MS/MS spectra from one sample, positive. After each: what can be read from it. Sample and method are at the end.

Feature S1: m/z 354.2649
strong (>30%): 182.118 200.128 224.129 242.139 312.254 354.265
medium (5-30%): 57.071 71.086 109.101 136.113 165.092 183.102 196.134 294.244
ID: The ion is C20H36NO4+. It comes off at 663 s.
Assigned peaks: 57.071 C4H9+ | 71.086 C5H11+ | 109.101 C8H13+ | 136.113 C9H14N+ | 165.092 C10H13O2+ (loss of C10H23NO2) | 182.118 C10H16NO2+ (loss of C10H20O2) | 183.102 C10H15O3+ (loss of C10H21NO) | 196.134 C11H18NO2+ (loss of C9H18O2) | 200.128 C10H18NO3+ (loss of C10H18O) | 224.129 C12H18NO3+ (loss of C8H18O) | 242.139 C12H20NO4+ (loss of C8H16) | 294.244 C18H32NO2+ (loss of C2H4O2) | 312.254 C18H34NO3+ (loss of C2H2O) | 354.265 C20H36NO4+ (precursor)

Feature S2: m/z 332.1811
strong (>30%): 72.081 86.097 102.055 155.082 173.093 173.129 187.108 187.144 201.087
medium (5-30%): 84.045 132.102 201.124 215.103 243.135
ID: C14H26N3O6+; most likely C14H25N3O6 as [M+H]+. No structure assigned. It comes off at 79 s.
Assigned peaks: 72.081 C4H10N+ | 84.045 C4H6NO+ | 86.097 C5H12N+ | 102.055 C4H8NO2+ | 132.102 C6H14NO2+ | 155.082 C7H11N2O2+ (loss of C7H15NO4) | 173.093 C7H13N2O3+ (loss of C7H13NO3) | 173.129 C8H17N2O2+ (loss of C6H9NO4) | 187.108 C8H15N2O3+ (loss of C6H11NO3) | 187.144 C9H19N2O2+ (loss of C5H7NO4) | 201.087 C8H13N2O4+ (loss of C6H13NO2) | 201.124 C9H17N2O3+ (loss of C5H9NO3) | 215.103 C9H15N2O4+ (loss of C5H11NO2) | 243.135 C11H19N2O4+ (loss of C3H7NO2)

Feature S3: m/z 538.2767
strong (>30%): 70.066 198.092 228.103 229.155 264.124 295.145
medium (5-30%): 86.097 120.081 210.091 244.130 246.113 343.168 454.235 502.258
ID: C26H40N3O9+; most likely C26H39N3O9 as [M+H]+. No structure assigned. Class: Carboxylic acids and derivatives. It comes off at 275 s.
Structure candidates for C26H39N3O9 [M+H]+, most likely first: CCC(C)C(NC(=O)C1CCCN1C(=O)C(Cc1ccccc1)NCC(=O)C(O)C(O)C(O)CO)C(=O)O (in silico) (9%) | CC(C)CC(NC(=O)C1CCCN1C(=O)C(Cc1ccccc1)NCC(=O)C(O)C(O)C(O)CO)C(=O)O (in silico) (7%) | none of these (84%)
Assigned peaks: 70.066 C4H8N+ | 86.097 C5H12N+ | 120.081 C8H10N+ | 198.092 C13H12NO+ | 210.091 C14H12NO+ | 228.103 C14H14NO2+ | 229.155 C11H21N2O3+ | 244.130 C10H18N3O4+ | 246.113 C14H16NO3+ | 264.124 C14H18NO4+ | 295.145 C18H19N2O2+ | 343.168 C19H23N2O4+ (loss of C7H17NO5) | 454.235 C25H32N3O5+ (loss of CH8O4) | 502.258 C26H36N3O7+ (loss of 2 H2O)

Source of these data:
Sample origin: Bacteroides thetaiotaomicron
Acquired on: Q Exactive
Preparation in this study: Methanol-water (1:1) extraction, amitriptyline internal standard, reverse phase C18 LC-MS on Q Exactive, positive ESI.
Dose: 20 uL
Extract: methanol-water (1:1)
Material: culture supernatant
Time: 24 h
Method: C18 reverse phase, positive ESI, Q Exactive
Strain: VPI-5482
Medium: diluted BHI
Setting: anaerobic
Treatment: IQ
Title: Bacteroides thetaiotaomicron
